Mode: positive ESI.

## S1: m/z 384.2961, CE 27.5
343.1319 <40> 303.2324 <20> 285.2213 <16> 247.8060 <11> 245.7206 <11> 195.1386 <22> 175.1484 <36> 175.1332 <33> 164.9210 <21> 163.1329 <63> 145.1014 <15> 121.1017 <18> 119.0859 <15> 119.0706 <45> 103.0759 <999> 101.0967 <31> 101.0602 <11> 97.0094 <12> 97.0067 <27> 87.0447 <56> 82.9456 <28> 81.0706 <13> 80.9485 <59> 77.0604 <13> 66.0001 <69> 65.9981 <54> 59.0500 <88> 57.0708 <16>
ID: C18H42NO7+; most likely C18H38O7 as [M+NH4]+. No structure assigned. Class: Organooxygen compounds. Observed at 79 s.
Ranked candidates for C18H38O7 [M+NH4]+: CCCCOCCOCCOCOCOCCOCCOCCCC (in silico) 0.21; none of these 0.79
Peak assignments: 163.1329: C8H19O3+; 119.0706: C5H11O3+; 103.0759: C5H11O2+; 87.0447: C4H7O2+; 59.0500: C3H7O+

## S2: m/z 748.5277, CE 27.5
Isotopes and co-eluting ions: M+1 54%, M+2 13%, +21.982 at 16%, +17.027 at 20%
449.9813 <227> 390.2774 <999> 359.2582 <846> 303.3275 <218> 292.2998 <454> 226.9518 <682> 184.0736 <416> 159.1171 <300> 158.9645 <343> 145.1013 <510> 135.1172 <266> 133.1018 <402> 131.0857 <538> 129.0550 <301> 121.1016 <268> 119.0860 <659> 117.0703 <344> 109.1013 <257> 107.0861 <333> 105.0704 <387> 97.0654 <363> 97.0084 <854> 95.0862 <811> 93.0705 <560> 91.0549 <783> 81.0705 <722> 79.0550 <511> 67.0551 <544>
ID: The ion is C43H75NO7P+. Observed at 591 s.
Peak assignments: 390.2774: C20H41NO4P+; 359.2582: C23H35O3+; 292.2998: C20H38N+; 184.0736: C5H15NO4P+; 159.1171: C12H15+; 145.1013: C11H13+; 135.1172: C10H15+; 133.1018: C10H13+; 131.0857: C10H11+; 129.0550: C6H9O3+; 121.1016: C9H13+; 119.0860: C9H11+; 117.0703: C9H9+; 109.1013: C8H13+; 107.0861: C8H11+; 105.0704: C8H9+; 97.0654: C6H9O+; 95.0862: C7H11+; 93.0705: C7H9+; 91.0549: C7H7+; 81.0705: C6H9+; 79.0550: C6H7+; 67.0551: C5H7+

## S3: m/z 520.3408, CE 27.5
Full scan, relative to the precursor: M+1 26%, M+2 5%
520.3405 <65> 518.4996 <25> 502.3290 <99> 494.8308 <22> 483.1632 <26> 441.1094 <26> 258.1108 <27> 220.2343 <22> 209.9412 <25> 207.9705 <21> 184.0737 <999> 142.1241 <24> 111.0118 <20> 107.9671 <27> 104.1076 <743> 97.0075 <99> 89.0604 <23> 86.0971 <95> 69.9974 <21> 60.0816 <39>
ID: LPC 18:2, C26H50NO7P, [M+H]+; lysophosphatidylcholine by its class-specific fragments. Observed at 152 s.
Peak assignments: 520.3405: precursor; 184.0737: C5H15NO4P+; 104.1076: C5H14NO+; 86.0971: C5H12N+

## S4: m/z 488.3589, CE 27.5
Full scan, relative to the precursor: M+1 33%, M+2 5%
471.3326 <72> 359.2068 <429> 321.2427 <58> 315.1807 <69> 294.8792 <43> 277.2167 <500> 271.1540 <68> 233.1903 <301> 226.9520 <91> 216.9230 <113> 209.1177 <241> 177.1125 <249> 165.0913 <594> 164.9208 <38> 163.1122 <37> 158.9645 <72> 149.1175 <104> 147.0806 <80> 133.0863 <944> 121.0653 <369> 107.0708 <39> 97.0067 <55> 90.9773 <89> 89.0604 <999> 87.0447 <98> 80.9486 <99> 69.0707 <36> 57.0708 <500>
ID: The ion is C26H50NO7+. Observed at 114 s.
Peak assignments: 471.3326: C26H47O7+ loss of NH3; 359.2068: C18H31O7+; 315.1807: C16H27O6+; 271.1540: C14H23O5+; 233.1903: C16H25O+; 209.1177: C12H17O3+; 165.0913: C10H13O2+; 149.1175: C7H17O3+; 147.0806: C10H11O+; 121.0653: C8H9O+; 87.0447: C4H7O2+; 57.0708: C4H9+

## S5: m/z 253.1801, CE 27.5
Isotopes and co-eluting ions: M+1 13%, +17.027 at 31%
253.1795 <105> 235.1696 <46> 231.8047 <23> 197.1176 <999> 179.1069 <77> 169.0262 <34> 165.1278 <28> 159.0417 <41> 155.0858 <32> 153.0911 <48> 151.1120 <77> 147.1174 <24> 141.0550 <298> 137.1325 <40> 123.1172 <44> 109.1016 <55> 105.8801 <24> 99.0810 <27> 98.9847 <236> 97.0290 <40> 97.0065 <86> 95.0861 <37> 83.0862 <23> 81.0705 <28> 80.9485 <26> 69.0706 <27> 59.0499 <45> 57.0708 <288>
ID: C15H25O3+; most likely C15H24O3 as [M+H]+. No structure assigned. Observed at 82 s.
Peak assignments: 253.1795: precursor; 235.1696: C15H23O2+ loss of H2O; 197.1176: C11H17O3+ loss of C4H8; 179.1069: C11H15O2+ loss of C4H10O; 153.0911: C9H13O2+; 151.1120: C10H15O+; 141.0550: C7H9O3+; 123.1172: C9H15+; 109.1016: C8H13+; 97.0290: C5H5O2+; 59.0499: C3H7O+; 57.0708: C4H9+

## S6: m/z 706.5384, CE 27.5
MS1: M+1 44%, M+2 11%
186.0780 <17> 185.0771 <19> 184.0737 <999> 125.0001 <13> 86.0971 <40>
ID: Lipid: PC 30:0 (C38H76NO8P, [M+H]+). Only the total of carbons and double bonds is known. Observed at 595 s.
Peak assignments: 184.0737: C5H15NO4P+

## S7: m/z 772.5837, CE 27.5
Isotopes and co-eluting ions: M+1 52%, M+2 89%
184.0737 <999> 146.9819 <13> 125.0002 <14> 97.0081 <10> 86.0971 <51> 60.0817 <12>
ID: The ion is C43H83NO8P+. Observed at 633 s.
Peak assignments: 184.0737: C5H15NO4P+; 86.0971: C5H12N+

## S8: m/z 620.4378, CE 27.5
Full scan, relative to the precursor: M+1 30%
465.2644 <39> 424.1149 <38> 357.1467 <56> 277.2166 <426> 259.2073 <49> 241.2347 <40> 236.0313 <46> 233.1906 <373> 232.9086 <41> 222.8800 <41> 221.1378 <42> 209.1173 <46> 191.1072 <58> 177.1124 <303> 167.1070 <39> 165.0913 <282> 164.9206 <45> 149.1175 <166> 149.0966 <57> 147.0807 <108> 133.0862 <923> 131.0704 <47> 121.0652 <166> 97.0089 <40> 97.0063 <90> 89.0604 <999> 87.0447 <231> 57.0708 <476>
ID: C32H62NO10+; most likely C32H58O10 as [M+NH4]+. No structure assigned. Observed at 103 s.
Ranked candidates for C32H58O10 [M+NH4]+: Igepal CA, CC(C)(C)CC(C)(C)c1ccc(OCCOCCOCCOCCOCCOCCOCCOCCOCCO)cc1 0.48; CCCCCCCCc1ccc(OCCOCCOCCOCCOCCOCCOCCOCCOCCO)cc1 0.10; none of these 0.42
Peak assignments: 277.2166: C18H29O2+; 259.2073: C18H27O+; 233.1906: C16H25O+; 209.1173: C12H17O3+; 191.1072: C12H15O2+; 177.1124: C8H17O4+; 165.0913: C10H13O2+; 149.1175: C7H17O3+; 149.0966: C10H13O+; 147.0807: C10H11O+; 133.0862: C6H13O3+; 131.0704: C6H11O3+; 121.0652: C8H9O+; 89.0604: C4H9O2+; 87.0447: C4H7O2+; 57.0708: C4H9+

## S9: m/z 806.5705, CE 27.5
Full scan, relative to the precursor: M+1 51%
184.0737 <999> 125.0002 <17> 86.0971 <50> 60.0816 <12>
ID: Lipid PC 38:6 (C46H80NO8P, [M+H]+); chains and positions are not fixed. Observed at 539 s.
Peak assignments: 184.0737: C5H15NO4P+; 86.0971: C5H12N+

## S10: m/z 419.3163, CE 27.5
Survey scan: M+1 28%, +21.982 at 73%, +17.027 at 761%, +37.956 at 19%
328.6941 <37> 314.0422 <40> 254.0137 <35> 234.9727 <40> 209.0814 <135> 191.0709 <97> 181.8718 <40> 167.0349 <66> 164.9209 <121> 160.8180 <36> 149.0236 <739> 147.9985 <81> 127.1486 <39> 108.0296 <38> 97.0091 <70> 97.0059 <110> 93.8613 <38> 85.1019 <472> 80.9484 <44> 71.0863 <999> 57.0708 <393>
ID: No confident match or formula. Observed at 445 s.

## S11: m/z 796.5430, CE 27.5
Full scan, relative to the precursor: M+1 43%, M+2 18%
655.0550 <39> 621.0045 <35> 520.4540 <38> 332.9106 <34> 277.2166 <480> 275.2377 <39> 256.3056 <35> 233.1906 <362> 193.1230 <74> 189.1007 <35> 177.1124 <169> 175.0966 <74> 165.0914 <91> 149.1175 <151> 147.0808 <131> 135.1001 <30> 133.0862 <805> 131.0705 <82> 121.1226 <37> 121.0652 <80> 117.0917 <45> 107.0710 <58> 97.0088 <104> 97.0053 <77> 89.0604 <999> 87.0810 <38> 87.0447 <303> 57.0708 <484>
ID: C40H78NO14+; most likely C40H74O14 as [M+NH4]+. No structure assigned. Observed at 96 s.
Ranked candidates for C40H74O14 [M+NH4]+: Triton X-100.13, CC(C)(C)CC(C)(C)c1ccc(OCCOCCOCCOCCOCCOCCOCCOCCOCCOCCOCCOCCOCCO)cc1 0.48; CCCCCCCCc1ccc(OCCOCCOCCOCCOCCOCCOCCOCCOCCOCCOCCOCCOCCO)cc1 0.15; none of these 0.37
Peak assignments: 277.2166: C18H29O2+; 233.1906: C16H25O+; 193.1230: C12H17O2+; 177.1124: C8H17O4+; 175.0966: C8H15O4+; 165.0914: C10H13O2+; 149.1175: C7H17O3+; 147.0808: C10H11O+; 133.0862: C6H13O3+; 131.0705: C6H11O3+; 121.0652: C8H9O+; 117.0917: C6H13O2+; 107.0710: C4H11O3+; 89.0604: C4H9O2+; 87.0447: C4H7O2+; 57.0708: C4H9+

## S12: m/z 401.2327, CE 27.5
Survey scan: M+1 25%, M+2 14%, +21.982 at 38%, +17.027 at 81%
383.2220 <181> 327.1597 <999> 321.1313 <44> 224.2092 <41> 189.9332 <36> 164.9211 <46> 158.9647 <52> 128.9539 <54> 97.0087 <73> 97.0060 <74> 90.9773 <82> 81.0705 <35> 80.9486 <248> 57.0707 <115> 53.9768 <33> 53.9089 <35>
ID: C24H33O5+; most likely C24H32O5 as [M+H]+. No structure assigned. Observed at 134 s.
Peak assignments: 383.2220: C24H31O4+ loss of H2O; 327.1597: C20H23O4+ loss of C4H10O; 57.0707: C4H9+

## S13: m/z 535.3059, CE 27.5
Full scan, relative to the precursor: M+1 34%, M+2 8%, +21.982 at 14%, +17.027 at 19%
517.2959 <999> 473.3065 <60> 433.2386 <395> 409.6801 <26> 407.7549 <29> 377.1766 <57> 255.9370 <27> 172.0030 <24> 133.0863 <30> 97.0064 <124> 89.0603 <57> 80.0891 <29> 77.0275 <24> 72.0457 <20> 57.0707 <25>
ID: Level 4: C33H43O6+. Observed at 218 s.
Peak assignments: 517.2959: C33H41O5+ loss of H2O; 473.3065: C32H41O3+ loss of CH2O3; 433.2386: C28H33O4+; 377.1766: C24H25O4+

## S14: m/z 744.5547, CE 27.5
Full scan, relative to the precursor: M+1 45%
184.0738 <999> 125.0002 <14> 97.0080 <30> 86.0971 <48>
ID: C41H79NO8P+; most likely C41H78NO8P as [M+H]+. No structure assigned. Class: Glycerophospholipids. Observed at 569 s.
Peak assignments: 184.0738: C5H15NO4P+; 86.0971: C5H12N+

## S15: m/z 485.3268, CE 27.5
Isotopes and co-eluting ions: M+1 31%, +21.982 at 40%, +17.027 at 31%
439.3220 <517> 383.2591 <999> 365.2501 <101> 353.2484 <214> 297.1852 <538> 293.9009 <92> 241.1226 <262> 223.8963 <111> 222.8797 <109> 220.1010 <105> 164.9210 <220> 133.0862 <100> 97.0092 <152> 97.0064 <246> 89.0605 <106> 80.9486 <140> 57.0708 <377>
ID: C30H45O5+; most likely C30H44O5 as [M+H]+. No structure assigned. Observed at 273 s.
Peak assignments: 439.3220: C29H43O3+ loss of CH2O2; 383.2591: C25H35O3+; 353.2484: C24H33O2+; 297.1852: C20H25O2+; 241.1226: C16H17O2+; 57.0708: C4H9+

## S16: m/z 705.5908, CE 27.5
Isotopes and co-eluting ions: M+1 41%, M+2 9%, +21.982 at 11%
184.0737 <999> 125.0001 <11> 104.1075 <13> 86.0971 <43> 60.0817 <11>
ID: [M+H]+ of SM 34:0;O2, C39H81N2O6P (rule-based lipid annotation). Observed at 626 s.
Peak assignments: 184.0737: C5H15NO4P+; 86.0971: C5H12N+

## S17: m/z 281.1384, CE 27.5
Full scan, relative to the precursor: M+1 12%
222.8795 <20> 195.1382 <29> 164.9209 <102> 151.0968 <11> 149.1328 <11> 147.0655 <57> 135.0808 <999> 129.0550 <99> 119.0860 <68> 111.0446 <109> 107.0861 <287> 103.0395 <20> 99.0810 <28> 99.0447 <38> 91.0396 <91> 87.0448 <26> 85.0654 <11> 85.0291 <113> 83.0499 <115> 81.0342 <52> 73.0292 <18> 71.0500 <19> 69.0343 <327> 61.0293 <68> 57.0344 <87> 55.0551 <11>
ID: The ion is C15H21O5+. Observed at 67 s.
Ranked candidates for C15H22O6 [M+H-H2O]+: Cc1ccc(C2OC(CO)C(O)C(C(O)CO)O2)cc1C 0.27; Cc1ccc(C2OCC(O)C(C(O)C(O)CO)O2)cc1C 0.09; Cc1ccc(C2OCC(O)C(C(O)C(O)CO)O2)c(C)c1 0.07; none of these 0.57
Peak assignments: 147.0655: C6H11O4+; 135.0808: C9H11O+; 129.0550: C6H9O3+; 119.0860: C9H11+; 111.0446: C6H7O2+; 107.0861: C8H11+; 91.0396: C3H7O3+; 85.0291: C4H5O2+; 83.0499: C5H7O+; 81.0342: C5H5O+; 69.0343: C4H5O+; 61.0293: C2H5O2+; 57.0344: C3H5O+

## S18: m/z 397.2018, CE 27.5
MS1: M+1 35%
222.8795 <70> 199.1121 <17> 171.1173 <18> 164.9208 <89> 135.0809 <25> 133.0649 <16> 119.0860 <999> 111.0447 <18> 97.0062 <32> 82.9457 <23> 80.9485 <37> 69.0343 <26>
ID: The ion is C24H29O5+. Observed at 69 s.
Ranked candidates for C24H30O6 [M+H-H2O]+: Dimethyldibenzylidene sorbitol, Cc1ccc(C2OC3COC(c4ccc(C)c(C)c4)OC3C(C(O)CO)O2)cc1C 0.21; Cc1ccc(C)c(C2OC3COC(c4cc(C)ccc4C)OC3C(C(O)CO)O2)c1 0.07; none of these 0.72
Peak assignments: 119.0860: C9H11+

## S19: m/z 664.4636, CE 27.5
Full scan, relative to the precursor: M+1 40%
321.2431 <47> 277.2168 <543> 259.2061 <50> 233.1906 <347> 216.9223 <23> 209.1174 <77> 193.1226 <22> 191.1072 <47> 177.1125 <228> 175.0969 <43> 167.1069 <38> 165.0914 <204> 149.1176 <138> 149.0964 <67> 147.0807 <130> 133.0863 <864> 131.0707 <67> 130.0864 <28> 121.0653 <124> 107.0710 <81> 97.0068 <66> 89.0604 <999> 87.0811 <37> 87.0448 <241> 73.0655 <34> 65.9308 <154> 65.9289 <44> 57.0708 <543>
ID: C34H66NO11+; most likely C34H62O11 as [M+NH4]+. No structure assigned. Observed at 102 s.
Ranked candidates for C34H62O11 [M+NH4]+: Oxtoxynol-10, CC(C)(C)CC(C)(C)c1ccc(OCCOCCOCCOCCOCCOCCOCCOCCOCCOCCO)cc1 0.48; CCCCCCCCc1ccc(OCCOCCOCCOCCOCCOCCOCCOCCOCCOCCO)cc1 0.10; none of these 0.42
Peak assignments: 321.2431: C20H33O3+; 277.2168: C18H29O2+; 259.2061: C18H27O+; 233.1906: C16H25O+; 209.1174: C12H17O3+; 191.1072: C12H15O2+; 177.1125: C8H17O4+; 175.0969: C8H15O4+; 165.0914: C10H13O2+; 149.1176: C7H17O3+; 149.0964: C10H13O+; 147.0807: C10H11O+; 133.0863: C6H13O3+; 131.0707: C6H11O3+; 121.0653: C8H9O+; 107.0710: C4H11O3+; 89.0604: C4H9O2+; 87.0448: C4H7O2+; 57.0708: C4H9+

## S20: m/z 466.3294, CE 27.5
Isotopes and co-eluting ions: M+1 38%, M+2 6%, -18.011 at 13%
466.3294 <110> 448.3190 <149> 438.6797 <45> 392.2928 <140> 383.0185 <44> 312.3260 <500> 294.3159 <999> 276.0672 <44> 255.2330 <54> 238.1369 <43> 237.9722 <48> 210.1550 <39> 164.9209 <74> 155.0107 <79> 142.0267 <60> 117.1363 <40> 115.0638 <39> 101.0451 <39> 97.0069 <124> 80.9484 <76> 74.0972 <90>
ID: C23H49NO6P+; most likely C23H48NO6P as [M+H]+. No structure assigned. Observed at 316 s.
Peak assignments: 466.3294: precursor; 448.3190: C23H47NO5P+ loss of H2O; 392.2928: C20H43NO4P+ loss of C3H6O2; 312.3260: C20H42NO+; 294.3159: C20H40N+; 255.2330: C16H31O2+; 155.0107: C3H8O5P+; 142.0267: C2H9NO4P+; 74.0972: C4H12N+

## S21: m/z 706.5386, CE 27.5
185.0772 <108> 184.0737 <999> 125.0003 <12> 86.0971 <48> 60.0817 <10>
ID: C38H77NO8P+; most likely C38H76NO8P as [M+H]+. No structure assigned. Observed at 629 s.
Peak assignments: 184.0737: C5H15NO4P+; 86.0971: C5H12N+

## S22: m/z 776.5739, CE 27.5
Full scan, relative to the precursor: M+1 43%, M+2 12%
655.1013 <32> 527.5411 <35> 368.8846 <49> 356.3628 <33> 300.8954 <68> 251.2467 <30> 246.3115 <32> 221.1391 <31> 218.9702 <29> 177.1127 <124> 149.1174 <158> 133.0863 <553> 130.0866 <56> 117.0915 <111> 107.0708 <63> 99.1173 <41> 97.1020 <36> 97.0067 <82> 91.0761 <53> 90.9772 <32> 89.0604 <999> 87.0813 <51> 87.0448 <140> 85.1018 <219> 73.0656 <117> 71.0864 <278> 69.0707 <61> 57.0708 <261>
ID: C38H82NO14+; most likely C38H78O14 as [M+NH4]+. No structure assigned. Observed at 157 s.
Ranked candidates for C38H78O14 [M+NH4]+: CCCCCCCCCCCCOCCOCCOCCOCCOCCOCCOCCOCCOCCOCCOCCOCCOCCO 0.47; none of these 0.53
Peak assignments: 177.1127: C8H17O4+; 149.1174: C7H17O3+; 133.0863: C6H13O3+; 117.0915: C6H13O2+; 107.0708: C4H11O3+; 99.1173: C7H15+; 91.0761: C4H11O2+; 89.0604: C4H9O2+; 87.0813: C5H11O+; 87.0448: C4H7O2+; 85.1018: C6H13+; 73.0656: C4H9O+; 71.0864: C5H11+; 69.0707: C5H9+; 57.0708: C4H9+

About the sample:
Organism: Homo sapiens
Acquired on: Thermo Q Exactive Orbitrap
Treatment: adipogenic differentiation cocktail
Time: day 0
Method: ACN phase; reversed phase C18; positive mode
Material: Adipocyte spheroids
Strain: TERT-hWA
Extract: ACN phase
Dataset: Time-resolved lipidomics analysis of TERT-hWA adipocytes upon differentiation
